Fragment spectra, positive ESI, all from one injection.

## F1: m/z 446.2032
109.0648 307 C7H9O+
117.0547 257 C5H9O3+
121.0649 277 C8H9O+
123.0806 291 C8H11O+
157.1014 255 C12H13+
229.1229 292 C15H17O2+
245.1179 344 C15H17O3+
259.1330 274
269.1165 267
273.1117 321
287.1285 474 C17H19O4+
291.1234 374
305.1375 449
315.1224 357 C18H19O5+
319.1178 261 C17H19O6+
319.1542 370 C18H23O5+
333.1337 653 C18H21O6+
337.1288 261 C17H21O7+
347.1491 490 C19H23O6+ loss of CH9NO4
351.1443 506 C18H23O7+ loss of C2H9NO3
361.1277 333 C19H21O7+ loss of CH11NO3
365.1592 587 C19H25O7+ loss of CH7NO3
375.1440 259 C20H23O7+ loss of H9NO3
379.1406 388
383.1750 343
393.1548 999 C20H25O8+ loss of 2 H2O + NH3
397.1493 268 C19H25O9+ loss of CH7NO
411.1648 700 C20H27O9+ loss of H2O + NH3
Assignment: Likely formula C20H28O10 ([M+NH4]+, ion C20H32NO10+). RT = 330 s

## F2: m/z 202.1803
79.0544 21
81.0701 23
83.0857 20
93.0700 26
95.0857 21
97.1014 121 C7H13+
100.0760 25
107.0857 49 C8H11+ loss of C3H13NO2
114.0915 172 C6H12NO+ loss of C5H12O
121.1013 33
124.1123 26
125.0962 100 C8H13O+ loss of C3H11NO
128.1070 112 C7H14NO+ loss of C4H10O
135.0804 43
139.1119 44 C9H15O+ loss of C2H9NO
142.1228 56 C8H16NO+ loss of C3H8O
152.1071 21
153.0914 35
170.1177 192
184.1698 999 C11H22NO+ loss of H2O
202.1803 765 precursor
Assignment: Composition C11H24NO2+; not identified further. RT = 335 s

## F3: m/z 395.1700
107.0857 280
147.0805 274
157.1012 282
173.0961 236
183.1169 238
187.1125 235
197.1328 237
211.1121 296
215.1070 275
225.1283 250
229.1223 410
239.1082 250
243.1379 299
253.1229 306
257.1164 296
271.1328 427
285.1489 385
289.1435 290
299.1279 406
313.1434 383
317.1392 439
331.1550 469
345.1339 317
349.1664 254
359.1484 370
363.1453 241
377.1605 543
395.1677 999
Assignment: Unknown. RT = 356 s

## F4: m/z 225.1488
95.0856 25 C7H11+
105.0700 31 C8H9+
107.0856 25 C8H11+
119.0857 34 C9H11+
121.1013 999 C9H13+
123.0806 22 C8H11O+
149.0963 57 C10H13O+ loss of C3H8O2
161.1327 115 C12H17+ loss of CH2O2 + H2O
179.1432 76 C12H19O+ loss of CH2O2
207.1382 323 C13H19O2+ loss of H2O
225.1487 150 precursor
Assignment: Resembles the [M+H]+ spectrum of 2-Methyl-3-methoxy-4-phenylbutyric acid (COC(Cc1ccccc1)C(C)C(=O)O, m/z 209.1172); the precursor differs by +CH4. That gives C13H20O3 ([M+H]+). The formula is firmer than the structure. RT = 396 s

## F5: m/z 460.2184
95.0491 341 C6H7O+
121.0652 232 C8H9O+
137.0599 212 C8H9O2+
155.0704 999 C8H11O3+
163.0755 229 C10H11O2+
181.0862 242 C10H13O3+
193.0863 219 C11H13O3+
199.0966 628 C10H15O4+
245.1178 219 C15H17O3+
259.1328 243
273.1125 255
287.1276 292
305.1378 236
315.1231 286 C18H19O5+
319.1545 284 C18H23O5+
329.1390 253 C19H21O5+
333.1333 446 C18H21O6+
347.1490 592 C19H23O6+
351.1444 213 C18H23O7+
365.1609 454 C19H25O7+ loss of C2H9NO3
375.1423 430
379.1766 309 C20H27O7+ loss of CH7NO3
383.1717 226
393.1521 524
407.1678 374
411.1646 359 C20H27O9+ loss of CH7NO
425.1798 610
447.3469 215
Assignment: Likely formula C21H30O10 ([M+NH4]+, ion C21H34NO10+). RT = 396 s

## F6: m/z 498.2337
95.0493 314 C6H7O+
99.0441 346 C5H7O2+
109.0650 328 C7H9O+
145.1011 314 C11H13+
157.1012 335 C12H13+
161.0964 378 C11H13O+
171.1165 318 C13H15+
265.1226 311 C18H17O2+
297.1488 322
311.1279 366
311.1640 326
325.1430 366
339.1600 350 C21H23O4+
343.1531 414
353.1375 425
357.1698 417 C21H25O5+
371.1481 393
385.1647 723 C22H25O6+
389.1596 352 C21H25O7+
403.1793 560
413.1585 519
417.1944 550
431.1698 541 C23H27O8+ loss of CH9NO2
445.1812 528
447.3463 459
449.1860 463
463.1981 999 C24H31O9+ loss of H2O + NH3
481.2094 415
Assignment: Likely formula C24H32O10 ([M+NH4]+, ion C24H36NO10+). RT = 404 s

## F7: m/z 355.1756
107.0856 248 C8H11+
119.0857 250 C9H11+
151.0755 274 C9H11O2+
157.1016 293 C12H13+
159.1171 250 C12H15+
163.0755 316 C10H11O2+
171.1166 259 C13H15+
175.1122 285 C12H15O+
179.0706 999 C10H11O3+
191.0705 754 C11H11O3+
199.1120 301
203.1068 344 C13H15O2+
209.0809 573 C11H13O4+
217.1228 462 C14H17O2+
219.1021 254 C13H15O3+
227.1074 246 C15H15O2+
231.1022 269
245.1177 520 C15H17O3+
259.1333 396 C16H19O3+ loss of C2H8O4
261.1116 416 C15H17O4+ loss of C3H10O3
263.1282 394 C15H19O4+ loss of C3H8O3
273.1124 249 C16H17O4+ loss of C2H10O3
277.1432 460 C16H21O4+ loss of C2H6O3
291.1230 835 C16H19O5+ loss of C2H8O2
293.1388 419 C16H21O5+ loss of C2H6O2
295.1536 692 C16H23O5+ loss of C2H4O2
305.1385 337 C17H21O5+ loss of CH6O2
323.1494 568 C17H23O6+ loss of CH4O
Assignment: Likely formula C18H26O7 ([M+H]+, ion C18H27O7+). RT = 419 s

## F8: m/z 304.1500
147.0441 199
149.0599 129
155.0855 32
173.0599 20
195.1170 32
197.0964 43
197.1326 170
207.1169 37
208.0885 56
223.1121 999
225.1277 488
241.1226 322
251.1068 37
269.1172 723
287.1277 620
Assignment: Unknown. RT = 441 s

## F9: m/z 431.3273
79.0545 24 C6H7+
81.0701 31 C6H9+
84.0810 30 C5H10N+
93.0700 63 C7H9+
95.0857 25 C7H11+
105.0700 47 C8H9+
107.0856 89 C8H11+
119.0856 55 C9H11+
121.1014 29 C9H13+
133.1012 39 C10H13+
135.1169 95 C10H15+
145.1011 25 C11H13+
150.1281 23 C10H16N+
152.1435 44 C10H18N+
159.1171 30 C12H15+
161.0962 39 C11H13O+
161.1326 81 C12H17+
163.1120 36 C11H15O+
175.1484 23 C13H19+
180.1385 29 C11H18NO+
185.1328 34 C14H17+
191.1429 26 C13H19O+
203.1434 82 C14H19O+
210.1491 170 C12H20NO2+
212.1648 109 C12H22NO2+
220.1700 36 C14H22NO+
224.1648 31 C13H22NO2+
431.3274 999 precursor
Assignment: Likely formula C26H42N2O3 ([M+H]+, ion C26H43N2O3+). RT = 447 s

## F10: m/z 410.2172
127.0755 983 C7H11O2+
145.1014 202 C11H13+
157.1015 200 C12H13+
229.1225 234 C15H17O2+
241.1227 306
251.1432 236 C18H19O+
255.1391 336
269.1526 285
283.1330 295 C18H19O3+
283.1692 198 C19H23O2+
287.1282 241
287.1640 358 C18H23O3+
297.1486 433 C19H21O3+
301.1439 277 C18H21O4+
315.1593 663 C19H23O4+ loss of C2H9NO3
325.1436 210 C20H21O4+ loss of CH11NO3
329.1752 475 C20H25O4+ loss of CH7NO3
333.1707 269 C19H25O5+ loss of C2H7NO2
343.1174 213
343.1549 499 C20H23O5+ loss of CH9NO2
347.1862 448 C20H27O5+ loss of CH5NO2
357.1702 408 C21H25O5+ loss of 2 H2O + NH3
361.1651 776 C20H25O6+ loss of CH7NO
375.1419 211
375.1810 999 C21H27O6+ loss of H2O + NH3
378.1564 221
393.1442 367
393.1949 683
Assignment: Likely formula C21H28O7 ([M+NH4]+, ion C21H32NO7+). RT = 461 s

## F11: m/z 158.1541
81.0701 6
88.0758 241 C4H10NO+ loss of C5H10
95.0855 31 C7H11+ loss of C2H9NO
97.0076 37
98.0599 9
100.0761 6
102.0916 119 C5H12NO+ loss of C4H8
106.9921 44
107.9515 5
116.1070 24 C6H14NO+ loss of C3H6
125.0027 79
140.0691 6
158.1541 999 precursor
Assignment: Likely formula C9H19NO ([M+H]+, ion C9H20NO+). RT = 481 s.
Ranked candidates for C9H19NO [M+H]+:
- 0.30 Nonanamide, CCCCCCCCC(N)=O
- 0.70 other

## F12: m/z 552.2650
81.0701 83 C6H9+
87.0443 362 C4H7O2+
89.0598 88 C4H9O2+
95.0493 48 C6H7O+
95.0859 80 C7H11+
99.0443 150 C5H7O2+
107.0856 104 C8H11+
109.1011 47 C8H13+
121.0648 47 C8H9O+
121.1013 47 C9H13+
133.0861 79 C6H13O3+
135.0808 106 C9H11O+
145.1018 71 C11H13+
151.0758 43 C9H11O2+
155.0704 999 C8H11O3+
173.0811 276 C8H13O4+
177.0913 46 C11H13O2+
187.1118 46 C13H15O+
203.1071 78 C13H15O2+
215.1076 72 C14H15O2+
241.1075 110 C12H17O5+
259.1173 218 C12H19O6+
262.2521 84
277.1277 84 C12H21O7+
345.1551 94 C16H25O8+
447.3470 47
499.2354 43
517.2414 92
Assignment: Likely formula C24H38O13 ([M+NH4]+, ion C24H42NO13+). Likely class: Carboxylic acids and derivatives. RT = 486 s.
Ranked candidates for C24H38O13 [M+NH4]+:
- 0.50 CC(O)CC(=O)OC(C)CC(=O)OC(C)CC(=O)OC(C)CC(=O)OC(C)CC(=O)OC(C)CC(=O)O
- 0.50 other

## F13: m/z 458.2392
95.0491 376 C6H7O+
123.0807 347 C8H11O+
133.1013 386 C10H13+
161.0961 353 C11H13O+
229.1231 420 C15H17O2+
243.1016 372 C15H15O3+
243.1381 477 C16H19O2+
257.1180 360
271.1330 527
285.1485 388
289.1435 403
299.1272 553
303.1594 423
313.1431 591 C19H21O4+
317.1386 435
331.1549 631 C19H23O5+
335.1485 408
345.1717 470
349.1664 534
359.1490 605 C20H23O6+ loss of C2H13NO3
363.1831 688
367.1779 398 C22H25NO4+•
373.1638 471
377.1565 513
391.1755 999 C21H27O7+ loss of CH9NO2
409.1912 889
423.2069 596
447.3454 359
Assignment: Composition C22H36NO9+; not identified further. RT = 492 s

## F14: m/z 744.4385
81.0700 25
87.0443 30
89.0599 183 C4H9O2+
99.0442 999 C5H7O2+
99.0806 42 C6H11O+
133.0861 128 C6H13O3+
143.0704 43 C7H11O3+
177.1125 29
231.1229 22
Assignment: Likely formula C34H62O16 ([M+NH4]+, ion C34H66NO16+). RT = 503 s

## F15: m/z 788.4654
81.0701 29
87.0443 57 C4H7O2+
89.0598 251 C4H9O2+
99.0441 999 C5H7O2+
99.0806 33
133.0860 162 C6H13O3+
143.0703 43 C7H11O3+
177.1123 38
231.1230 22
445.2433 39
Assignment: Likely formula C36H66O17 ([M+NH4]+, ion C36H70NO17+). RT = 506 s

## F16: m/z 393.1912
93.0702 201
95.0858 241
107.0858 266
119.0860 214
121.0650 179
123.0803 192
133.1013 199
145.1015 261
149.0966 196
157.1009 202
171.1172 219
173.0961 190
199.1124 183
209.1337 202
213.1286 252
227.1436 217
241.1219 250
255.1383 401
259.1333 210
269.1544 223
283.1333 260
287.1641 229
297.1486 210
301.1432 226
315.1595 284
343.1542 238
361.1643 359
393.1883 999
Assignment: No annotation. RT = 530 s

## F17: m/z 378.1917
91.0543 47 C7H7+
107.0492 46 C7H7O+
109.0286 164 C6H5O2+
109.0649 111 C7H9O+
111.0441 30
119.0493 23
135.0442 120 C8H7O2+
137.0599 999 C8H9O2+
163.0756 402 C10H11O2+
181.0862 166 C10H13O3+
201.1123 39
207.1016 21
225.1124 111 C12H17O4+
317.1385 22
361.1645 51 C20H25O6+ loss of NH3
378.1922 117 precursor
Assignment: Composition C20H28NO6+; not identified further. Likely class: Organooxygen compounds. RT = 551 s

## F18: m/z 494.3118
81.0703 24
84.0447 146 C4H6NO+
93.0700 21
95.0857 25
99.0441 25
101.0598 35 C5H9O2+
107.0857 24
111.0443 29
115.0866 31
116.0709 255 C5H10NO2+
121.1013 27
124.0761 59 C7H10NO+
125.0600 25
133.1017 22
142.0866 44 C7H12NO2+
143.0704 35 C7H11O3+
156.1021 76 C8H14NO2+
159.1171 21
171.1169 24
175.1116 26
195.1017 24
216.1386 22
236.1649 31
248.1651 145 C15H22NO2+
250.1805 21
444.2758 50 C26H38NO5+ loss of CH6O2
476.3018 837 C27H42NO6+ loss of H2O
494.3120 999 precursor
Assignment: Composition C27H44NO7+; not identified further. RT = 556 s

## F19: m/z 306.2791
85.1013 186 C6H13+
135.0804 63 C9H11O+
163.1117 25 C11H15O+
177.1276 30 C12H17O+
180.1384 129 C11H18NO+
261.2214 96 C18H29O+ loss of C2H7N
265.1620 22
306.2789 999 precursor
Assignment: Likely formula C20H35NO ([M+H]+, ion C20H36NO+). Likely class: Benzene and substituted derivatives. RT = 565 s

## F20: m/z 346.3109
83.0857 8
100.1121 28 C6H14N+
112.1120 7
113.1326 9
114.1278 186 C7H16N+
135.0804 49 C9H11O+
152.1068 6
163.1119 13 C11H15O+
177.1277 8
233.1902 241 C16H25O+
234.1854 39 C15H24NO+
247.2059 27 C17H27O+ loss of C6H13N
328.2998 19 C23H38N+ loss of H2O
346.3100 999 precursor
Assignment: Likely formula C23H39NO ([M+H]+, ion C23H40NO+). RT = 580 s

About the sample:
Source given for the study: environmental samples
Mass spectrometer: Q Exactive
Setting: coral reef, Moorea
Extract: solid-phase extraction (PPL)
Material: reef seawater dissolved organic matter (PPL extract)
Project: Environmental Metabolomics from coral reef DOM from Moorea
